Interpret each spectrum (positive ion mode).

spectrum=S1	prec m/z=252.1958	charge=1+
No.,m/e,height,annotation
1,67.055,26,C5H7+ (C10H19NO2 lost)
2,79.055,42,C6H7+ (C9H19NO2 lost)
3,81.070,45,C6H9+ (C9H17NO2 lost)
4,86.061,99,C4H8NO+ (C11H18O lost)
5,93.070,45,C7H9+ (C8H17NO2 lost)
6,98.060,29,C5H8NO+ (C10H18O lost)
7,107.086,48,C8H11+ (C7H15NO2 lost)
8,164.107,19,C10H14NO+ (C5H12O lost)
9,234.185,18,C15H24NO+ (H2O lost)
10,252.196,100,precursor
Assignment: Ion formula C15H26NO2+; adduct and structure open. Observed at 6.3 min.

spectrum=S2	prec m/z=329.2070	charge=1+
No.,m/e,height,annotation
1,70.066,100,C4H8N+
2,130.050,9,C5H8NO3+ (C11H21NO2 lost)
3,140.107,39,C8H14NO+ (C8H15NO4 lost)
4,168.102,9,C9H14NO2+ (C7H15NO3 lost)
5,172.096,5,
6,199.107,9,C9H15N2O3+ (C7H14O2 lost)
7,221.075,6,
8,269.150,19,C13H21N2O4+ (C3H8O lost)
9,311.197,16,C16H27N2O4+ (H2O lost)
Assignment: C16H29N2O5+; most likely C16H28N2O5 as [M+H]+. No structure assigned. Observed at 6.3 min.

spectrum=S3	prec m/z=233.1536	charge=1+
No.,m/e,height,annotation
1,105.070,11,C8H9+ (C7H12O2 lost)
2,107.085,10,C8H11+ (C7H10O2 lost)
3,119.086,11,C9H11+ (C6H10O2 lost)
4,131.085,12,C10H11+ (C5H10O2 lost)
5,145.101,11,C11H13+ (C4H8O2 lost)
6,194.943,26,
7,197.132,14,C15H17+ (2 H2O lost)
8,215.143,47,C15H19O+ (H2O lost)
9,220.959,12,
10,233.153,100,precursor
Assignment: Ion formula C15H21O2+; adduct and structure open. Observed at 6.3 min.
Ranked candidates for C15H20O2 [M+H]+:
- C=C1C(=O)OC2CC3(C)CCCC(=C)C3CC12: 12%
- something else: 88%

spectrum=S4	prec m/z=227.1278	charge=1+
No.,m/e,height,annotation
1,83.086,35,C6H11+ (C6H8O4 lost)
2,91.055,19,C7H7+ (C5H12O4 lost)
3,95.050,27,C6H7O+ (C6H12O3 lost)
4,107.086,47,C8H11+ (C4H8O4 lost)
5,109.065,35,C7H9O+ (C5H10O3 lost)
6,111.081,100,C7H11O+ (C5H8O3 lost)
7,153.091,81,C9H13O2+ (C3H6O2 lost)
8,169.086,70,C9H13O3+ (C3H6O lost)
9,185.117,20,C10H17O3+ (C2H2O lost)
10,195.101,50,C11H15O3+ (CH4O lost)
Assignment: C12H19O4+; most likely C12H18O4 as [M+H]+. No structure assigned. Class: Keto acids and derivatives. Observed at 6.4 min.

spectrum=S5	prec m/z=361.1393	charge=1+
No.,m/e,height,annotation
1,199.124,10,C13H15N2+ (C5H6O6 lost)
2,200.094,11,C12H12N2O+•
3,227.118,21,C14H15N2O+ (C4H6O5 lost)
4,245.165,16,C15H21N2O+ (C3O5 lost)
5,255.113,51,C15H15N2O2+ (C3H6O4 lost)
6,273.123,100,C15H17N2O3+ (C3H4O3 lost)
7,281.142,59,
8,283.108,37,C16H15N2O3+ (C2H6O3 lost)
9,301.118,49,C16H17N2O4+ (C2H4O2 lost)
10,333.145,12,C17H21N2O5+ (CO lost)
Assignment: C18H21N2O6+; most likely C18H20N2O6 as [M+H]+. No structure assigned. Observed at 6.5 min.
Ranked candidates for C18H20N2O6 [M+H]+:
- CC1=C(CCC(=O)O)C(=Cc2[nH]c(C=O)c(C)c2CCC(=O)O)NC1=O (in silico): 9%
- Cc1c(-c2[nH]c(C=O)c(CCC(=O)O)c2C)[nH]c(C=O)c1CCC(=O)O (in silico): 3%
- Cc1c(C=O)[nH]c(-c2[nH]c(C=O)c(C)c2CCC(=O)O)c1CCC(=O)O (in silico): 3%
- something else: 85%

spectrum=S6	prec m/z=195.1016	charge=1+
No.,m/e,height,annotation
1,68.998,26,C3HO2+ (C8H14O lost)
2,85.102,16,
3,89.060,5,
4,107.086,12,C8H11+ (C3H4O3 lost)
5,125.096,27,C8H13O+ (C3H2O2 lost)
6,135.081,8,C9H11O+ (C2H4O2 lost)
7,149.096,5,C10H13O+ (CH2O2 lost)
8,153.091,100,C9H13O2+ (C2H2O lost)
9,166.985,11,
10,195.104,18,
Assignment: Ion formula C11H15O3+; adduct and structure open. Observed at 6.5 min.

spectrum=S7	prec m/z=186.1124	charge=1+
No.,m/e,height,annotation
1,57.070,7,C4H9+ (C5H7NO3 lost)
2,69.070,100,C5H9+ (C4H7NO3 lost)
3,90.055,76,C3H8NO2+ (C6H8O lost)
4,97.065,25,C6H9O+ (C3H7NO2 lost)
5,115.076,7,C6H11O2+ (C3H5NO lost)
6,130.123,10,C7H16NO+ (C2O2 lost)
7,140.107,6,C8H14NO+ (CH2O2 lost)
8,153.034,7,
9,181.029,12,
10,186.112,13,precursor
Assignment: Ion formula C9H16NO3+; adduct and structure open. Observed at 6.6 min.

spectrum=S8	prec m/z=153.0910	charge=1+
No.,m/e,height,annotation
1,55.055,13,C4H7+ (C5H6O2 lost)
2,57.034,7,C3H5O+ (C6H8O lost)
3,83.050,11,C5H7O+ (C4H6O lost)
4,107.086,4,C8H11+ (CH2O2 lost)
5,111.044,100,C6H7O2+ (C3H6 lost)
6,125.096,4,C8H13O+ (CO lost)
7,153.091,7,precursor
Assignment: Ion formula C9H13O2+; adduct and structure open. Observed at 6.6 min.

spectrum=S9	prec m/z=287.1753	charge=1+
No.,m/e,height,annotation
1,105.070,100,C8H9+ (C9H14N2O2 lost)
2,183.113,37,C9H15N2O2+ (C8H8 lost)
3,217.097,10,C12H13N2O2+ (C5H10 lost)
4,231.107,5,
5,287.175,53,precursor
Assignment: Ion formula C17H23N2O2+; adduct and structure open. Observed at 6.6 min.

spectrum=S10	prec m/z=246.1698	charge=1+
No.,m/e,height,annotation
1,69.070,36,C5H9+ (C7H15NO4 lost)
2,88.040,5,C3H6NO2+ (C9H18O2 lost)
3,90.055,100,C3H8NO2+ (C9H16O2 lost)
4,97.065,8,C6H9O+ (C6H15NO3 lost)
5,132.102,7,C6H14NO2+ (C6H10O2 lost)
6,140.107,5,C8H14NO+ (C4H10O3 lost)
7,158.118,16,C8H16NO2+ (C4H8O2 lost)
8,186.112,21,C9H16NO3+ (C3H8O lost)
9,204.123,9,C9H18NO4+ (C3H6 lost)
Assignment: Ion formula C12H24NO4+; adduct and structure open. Class: Carboxylic acids and derivatives. Observed at 6.7 min.

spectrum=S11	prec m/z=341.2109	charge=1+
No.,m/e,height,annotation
1,81.070,26,C6H9+
2,91.059,36,
3,93.071,37,C7H9+
4,95.050,59,C6H7O+
5,105.070,77,C8H9+
6,121.065,25,C8H9O+
7,133.101,40,C10H13+
8,151.076,27,C9H11O2+ (C13H18O lost)
9,161.096,38,C11H13O+ (C11H16O2 lost)
10,341.211,100,precursor
Assignment: Ion formula C22H29O3+; adduct and structure open. Observed at 6.8 min.

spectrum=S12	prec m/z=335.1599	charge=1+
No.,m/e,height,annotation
1,229.134,14,C14H17N2O+ (C3H6O4 lost)
2,243.114,6,C14H15N2O2+ (C3H8O3 lost)
3,257.128,100,C15H17N2O2+ (C2H6O3 lost)
4,285.122,34,
5,303.133,23,
Assignment: C17H23N2O5+; most likely C17H22N2O5 as [M+H]+. No structure assigned. Observed at 6.9 min.

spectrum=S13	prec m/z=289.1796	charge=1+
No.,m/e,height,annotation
1,109.065,24,C7H9O+ (C11H16O2 lost)
2,145.101,16,C11H13+ (C7H12O3 lost)
3,147.080,18,C10H11O+ (C8H14O2 lost)
4,173.096,18,C12H13O+ (C6H12O2 lost)
5,211.148,14,C16H19+ (C2H6O3 lost)
6,215.107,13,C14H15O2+ (C4H10O lost)
7,229.159,39,C16H21O+ (C2H4O2 lost)
8,233.117,100,C14H17O3+ (C4H8 lost)
9,271.169,20,C18H23O2+ (H2O lost)
10,289.180,61,precursor
Assignment: Ion formula C18H25O3+; adduct and structure open. Observed at 6.9 min.

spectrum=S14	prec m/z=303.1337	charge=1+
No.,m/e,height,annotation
1,212.106,7,
2,215.082,7,C12H11N2O2+ (C4H8O2 lost)
3,216.788,12,
4,228.088,8,
5,229.075,5,
6,229.098,5,C13H13N2O2+ (C3H6O2 lost)
7,229.134,24,C14H17N2O+ (C2H2O3 lost)
8,243.113,26,C14H15N2O2+ (C2H4O2 lost)
9,257.128,100,C15H17N2O2+ (CH2O2 lost)
10,285.123,63,C16H17N2O3+ (H2O lost)
Assignment: C16H19N2O4+; most likely C16H18N2O4 as [M+H]+. No structure assigned. Observed at 6.9 min.
Ranked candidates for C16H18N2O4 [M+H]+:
- C=CC1=C(C)C(=CC2=C(C)C(CCC(=O)O)C(=O)N2)NC1=O: 38%
- C=CC1=C(C)C(=O)NC1=CC1=C(C)C(CCC(=O)O)C(=O)N1: 35%
- something else: 27%

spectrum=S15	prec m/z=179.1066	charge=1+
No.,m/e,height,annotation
1,69.034,13,C4H5O+ (C7H10O lost)
2,71.050,10,C4H7O+ (C7H8O lost)
3,93.070,13,C7H9+ (C4H6O2 lost)
4,109.065,11,C7H9O+ (C4H6O lost)
5,119.086,8,C9H11+ (C2H4O2 lost)
6,121.065,100,C8H9O+ (C3H6O lost)
7,133.101,22,C10H13+ (CH2O2 lost)
8,143.085,8,C11H11+ (2 H2O lost)
9,161.096,17,C11H13O+ (H2O lost)
10,179.106,18,precursor
Assignment: Ion formula C11H15O2+; adduct and structure open. Observed at 7.0 min.

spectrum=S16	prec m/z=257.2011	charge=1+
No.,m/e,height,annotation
1,79.055,1,C6H7+ (C11H18N2 lost)
2,81.070,2,C6H9+ (C11H16N2 lost)
3,83.061,2,C4H7N2+ (C13H18 lost)
4,95.086,2,C7H11+ (C10H14N2 lost)
5,105.070,30,C8H9+ (C9H16N2 lost)
6,153.139,2,C9H17N2+ (C8H8 lost)
7,187.123,10,C12H15N2+ (C5H10 lost)
8,257.201,100,precursor
Assignment: Ion formula C17H25N2+; adduct and structure open. Observed at 7.0 min.

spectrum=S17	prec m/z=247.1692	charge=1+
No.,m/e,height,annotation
1,91.055,35,C7H7+ (C9H16O2 lost)
2,93.070,39,C7H9+ (C9H14O2 lost)
3,105.070,56,C8H9+ (C8H14O2 lost)
4,119.086,44,C9H11+ (C7H12O2 lost)
5,131.086,45,C10H11+ (C6H12O2 lost)
6,145.101,73,C11H13+ (C5H10O2 lost)
7,149.096,35,C10H13O+ (C6H10O lost)
8,201.163,33,
9,229.158,39,
10,247.169,100,precursor
Assignment: Ion formula C16H23O2+; adduct and structure open. Observed at 7.1 min.

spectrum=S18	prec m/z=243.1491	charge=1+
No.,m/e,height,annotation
1,105.070,100,C8H9+ (C7H10N2O lost)
2,139.087,26,C7H11N2O+ (C8H8 lost)
3,243.149,82,precursor
Assignment: Ion formula C15H19N2O+; adduct and structure open. Observed at 7.1 min.

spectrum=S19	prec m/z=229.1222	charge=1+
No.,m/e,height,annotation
1,69.070,25,C5H9+ (C10H8O2 lost)
2,103.055,61,C8H7+ (C7H10O2 lost)
3,105.034,47,C7H5O+ (C8H12O lost)
4,131.049,100,C9H7O+ (C6H10O lost)
5,131.086,19,C10H11+ (C5H6O2 lost)
6,151.039,85,
7,154.982,34,
8,160.052,31,C10H8O2+•
9,199.008,36,
10,229.122,52,precursor
Assignment: Ion formula C15H17O2+; adduct and structure open. Observed at 7.1 min.

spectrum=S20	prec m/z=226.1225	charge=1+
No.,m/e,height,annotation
1,105.034,100,C7H5O+ (C8H11N lost)
2,105.070,37,C8H9+ (C7H7NO lost)
3,226.123,11,precursor
Assignment: Ion formula C15H16NO+; adduct and structure open. Class: Benzene and substituted derivatives. Observed at 7.2 min.

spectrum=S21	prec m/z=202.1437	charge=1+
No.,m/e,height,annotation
1,71.086,30,C5H11+ (C5H9NO3 lost)
2,90.056,4,C3H8NO2+ (C7H12O lost)
3,99.081,19,C6H11O+ (C4H9NO2 lost)
4,104.071,100,C4H10NO2+ (C6H10O lost)
Assignment: C10H20NO3+; most likely C10H19NO3 as [M+H]+. No structure assigned. Class: Carboxylic acids and derivatives. Observed at 7.2 min.

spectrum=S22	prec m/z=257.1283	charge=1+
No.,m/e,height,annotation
1,105.070,17,C8H9+ (C7H8N2O2 lost)
2,184.112,13,C13H14N+ (C2H3NO2 lost)
3,200.094,16,C12H12N2O+•
4,201.139,20,C13H17N2+ (C2O2 lost)
5,212.107,26,C14H14NO+ (CH3NO lost)
6,228.089,42,
7,229.097,31,C13H13N2O2+ (C2H4 lost)
8,229.133,100,C14H17N2O+ (CO lost)
9,242.105,53,C14H14N2O2+•
10,257.128,87,precursor
Assignment: Ion formula C15H17N2O2+; adduct and structure open. May be an in-source fragment. Observed at 7.3 min.

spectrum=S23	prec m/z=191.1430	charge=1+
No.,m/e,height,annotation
1,87.045,25,
2,107.086,28,C8H11+ (C5H8O lost)
3,109.065,23,C7H9O+ (C6H10 lost)
4,109.102,72,C8H13+ (C5H6O lost)
5,121.101,22,C9H13+ (C4H6O lost)
6,131.086,33,C10H11+ (C3H8O lost)
7,133.101,17,C10H13+ (C3H6O lost)
8,135.080,70,C9H11O+ (C4H8 lost)
9,173.133,45,C13H17+ (H2O lost)
10,191.143,100,precursor
Assignment: Ion formula C13H19O+; adduct and structure open. Observed at 7.4 min.

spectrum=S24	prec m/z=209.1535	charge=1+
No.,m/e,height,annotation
1,57.071,6,C4H9+ (C9H12O2 lost)
2,95.086,4,C7H11+ (C6H10O2 lost)
3,109.065,100,C7H9O+ (C6H12O lost)
4,109.101,6,C8H13+ (C5H8O2 lost)
5,123.081,12,C8H11O+ (C5H10O lost)
6,135.080,23,C9H11O+ (C4H10O lost)
7,153.091,5,C9H13O2+ (C4H8 lost)
8,173.133,6,C13H17+ (2 H2O lost)
9,191.143,23,C13H19O+ (H2O lost)
10,209.153,9,precursor
Assignment: C13H21O2+; most likely C13H20O2 as [M+H]+. No structure assigned. Observed at 7.4 min.

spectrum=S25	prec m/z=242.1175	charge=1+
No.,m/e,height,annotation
1,105.034,100,C7H5O+ (C8H11NO lost)
2,105.070,4,C8H9+ (C7H7NO2 lost)
3,121.065,74,C8H9O+ (C7H7NO lost)
4,224.163,5,
5,242.117,4,precursor
Assignment: Ion formula C15H16NO2+; adduct and structure open. Observed at 7.6 min.

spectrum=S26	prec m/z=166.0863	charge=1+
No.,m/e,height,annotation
1,81.058,5,
2,82.066,45,C5H8N+ (C4H4O2 lost)
3,105.070,4,C8H9+ (CH3NO2 lost)
4,110.060,8,C6H8NO+ (C3H4O lost)
5,110.097,24,C7H12N+ (C2O2 lost)
6,118.086,4,
7,120.081,4,C8H10N+ (CH2O2 lost)
8,138.055,4,C7H8NO2+ (C2H4 lost)
9,138.092,4,C8H12NO+ (CO lost)
10,166.086,100,precursor
Assignment: Ion formula C9H12NO2+; adduct and structure open. Observed at 7.6 min.

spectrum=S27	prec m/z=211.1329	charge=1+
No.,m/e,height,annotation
1,69.071,26,C5H9+ (C7H10O3 lost)
2,95.050,52,C6H7O+ (C6H12O2 lost)
3,95.086,22,C7H11+ (C5H8O3 lost)
4,123.081,62,C8H11O+ (C4H8O2 lost)
5,123.117,100,C9H15+ (C3H4O3 lost)
6,137.096,48,C9H13O+ (C3H6O2 lost)
7,151.112,32,C10H15O+ (C2H4O2 lost)
8,153.091,37,C9H13O2+ (C3H6O lost)
9,179.107,51,C11H15O2+ (CH4O lost)
10,211.133,45,precursor
Assignment: Level 4: C12H19O3+. Observed at 7.7 min.

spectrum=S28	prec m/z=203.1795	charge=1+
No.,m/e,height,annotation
1,81.070,22,C6H9+ (C9H14 lost)
2,95.086,40,C7H11+ (C8H12 lost)
3,105.070,72,C8H9+ (C7H14 lost)
4,109.102,33,C8H13+ (C7H10 lost)
5,119.086,57,C9H11+ (C6H12 lost)
6,121.101,20,C9H13+ (C6H10 lost)
7,133.101,54,C10H13+ (C5H10 lost)
8,147.117,81,C11H15+ (C4H8 lost)
9,161.133,36,C12H17+ (C3H6 lost)
10,203.179,100,precursor
Assignment: Ion formula C15H23+; adduct and structure open. Observed at 7.8 min.

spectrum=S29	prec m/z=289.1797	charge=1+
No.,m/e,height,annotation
1,95.049,22,C6H7O+ (C12H18O2 lost)
2,109.065,100,C7H9O+ (C11H16O2 lost)
3,109.101,37,C8H13+ (C10H12O3 lost)
4,119.085,26,C9H11+ (C9H14O3 lost)
5,137.060,38,C8H9O2+ (C10H16O lost)
6,137.096,22,C9H13O+ (C9H12O2 lost)
7,151.076,21,C9H11O2+ (C9H14O lost)
8,233.117,21,
9,257.128,25,
10,289.180,24,precursor
Assignment: Ion formula C18H25O3+; adduct and structure open. Observed at 7.8 min.

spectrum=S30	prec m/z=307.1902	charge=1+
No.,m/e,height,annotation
1,67.055,6,C5H7+
2,109.065,18,C7H9O+ (C11H18O3 lost)
3,109.101,100,C8H13+ (C10H14O4 lost)
4,137.060,16,C8H9O2+ (C10H18O2 lost)
5,137.096,4,C9H13O+ (C9H14O3 lost)
6,151.075,7,C9H11O2+ (C9H16O2 lost)
Assignment: Ion formula C18H27O4+; adduct and structure open. Observed at 7.8 min.

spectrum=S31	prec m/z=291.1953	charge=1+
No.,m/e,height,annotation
1,81.070,23,C6H9+
2,93.070,26,C7H9+ (C11H18O3 lost)
3,105.070,29,C8H9+ (C10H18O3 lost)
4,107.086,28,C8H11+ (C10H16O3 lost)
5,109.065,27,C7H9O+ (C11H18O2 lost)
6,121.101,45,C9H13+ (C9H14O3 lost)
7,135.080,22,C9H11O+ (C9H16O2 lost)
8,149.096,35,C10H13O+ (C8H14O2 lost)
9,167.107,100,C10H15O2+ (C8H12O lost)
10,233.154,24,
Assignment: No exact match. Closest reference: FA 18:4;O ([M+H]+ 293.2111), shifted by -2.0157 (-H2). Likely C18H26O3, observed as [M+H]+. The scaffold is a hypothesis. Observed at 7.9 min.

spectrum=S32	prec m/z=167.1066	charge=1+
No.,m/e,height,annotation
1,69.070,35,C5H9+ (C5H6O2 lost)
2,79.055,11,C6H7+ (C4H8O2 lost)
3,81.070,11,C6H9+ (C4H6O2 lost)
4,93.070,69,C7H9+ (C3H6O2 lost)
5,95.086,11,C7H11+ (C3H4O2 lost)
6,105.070,9,C8H9+ (C2H6O2 lost)
7,111.117,10,C8H15+ (C2O2 lost)
8,121.101,100,C9H13+ (CH2O2 lost)
9,149.096,14,C10H13O+ (H2O lost)
10,167.106,43,precursor
Assignment: Ion formula C10H15O2+; adduct and structure open. Observed at 8.0 min.

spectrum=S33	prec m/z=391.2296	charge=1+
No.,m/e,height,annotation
1,74.097,6,C4H12N+
2,105.070,9,C8H9+
3,109.101,7,C8H13+
4,177.088,100,
5,207.099,48,
6,283.151,9,
7,303.332,15,
Assignment: Best structure, with high confidence: Hexa(methoxymethyl)melamine, COCN(COC)c1nc(N(COC)COC)nc(N(COC)COC)n1 (C15H30N6O6, [M+H]+). Class: Organonitrogen compounds. Observed at 8.0 min.
Ranked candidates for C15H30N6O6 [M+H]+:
- Hexa(methoxymethyl)melamine, COCN(COC)c1nc(N(COC)COC)nc(N(COC)COC)n1: 90%
- something else: 10%

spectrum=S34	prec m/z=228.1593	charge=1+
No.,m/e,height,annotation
1,70.066,87,C4H8N+ (C8H14O3 lost)
2,71.050,8,C4H7O+ (C8H15NO2 lost)
3,116.071,100,C5H10NO2+ (C7H12O lost)
4,140.107,41,C8H14NO+ (C4H8O2 lost)
5,168.102,7,C9H14NO2+ (C3H8O lost)
6,186.112,28,C9H16NO3+ (C3H6 lost)
Assignment: C12H22NO3+; most likely C12H21NO3 as [M+H]+. No structure assigned. Class: Carboxylic acids and derivatives. Observed at 8.0 min.

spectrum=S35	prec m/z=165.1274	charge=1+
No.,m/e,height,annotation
1,81.070,4,C6H9+ (C5H8O lost)
2,95.050,100,C6H7O+ (C5H10 lost)
3,107.086,11,C8H11+ (C3H6O lost)
4,109.065,23,C7H9O+ (C4H8 lost)
5,147.117,11,C11H15+ (H2O lost)
6,165.127,95,precursor
Assignment: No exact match. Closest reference: Cashmeran, CC1C(C)(C)C2=C(C(=O)CCC2)C1(C)C ([M+H]+ 207.1743), shifted by -42.0470 (-C3H6). Likely C11H16O, observed as [M+H]+. The link is tentative. Observed at 8.0 min.

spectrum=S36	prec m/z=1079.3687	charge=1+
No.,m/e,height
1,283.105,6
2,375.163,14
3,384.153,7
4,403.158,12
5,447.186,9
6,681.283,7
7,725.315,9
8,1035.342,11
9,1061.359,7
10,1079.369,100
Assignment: Unassigned. Observed at 8.1 min.

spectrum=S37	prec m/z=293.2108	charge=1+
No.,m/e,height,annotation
1,67.055,54,C5H7+
2,79.055,39,C6H7+
3,81.070,80,C6H9+
4,93.070,39,C7H9+
5,95.086,47,C7H11+ (C11H18O3 lost)
6,105.070,48,C8H9+ (C10H20O3 lost)
7,107.086,70,C8H11+ (C10H18O3 lost)
8,119.086,41,C9H11+ (C9H18O3 lost)
9,133.101,39,C10H13+ (C8H16O3 lost)
10,275.200,100,C18H27O2+ (H2O lost)
Assignment: Ion formula C18H29O3+; adduct and structure open. Observed at 8.1 min.

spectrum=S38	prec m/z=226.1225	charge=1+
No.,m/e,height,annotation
1,105.034,100,C7H5O+ (C8H11N lost)
2,105.070,38,C8H9+ (C7H7NO lost)
3,226.123,11,precursor
Assignment: Ion formula C15H16NO+; adduct and structure open. Class: Benzene and substituted derivatives. Observed at 8.2 min.

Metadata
Sample origin: Rivularia sp.
Acquired on: Q Exactive HF
Material: cyanobacterial biofilm crude extract
Study: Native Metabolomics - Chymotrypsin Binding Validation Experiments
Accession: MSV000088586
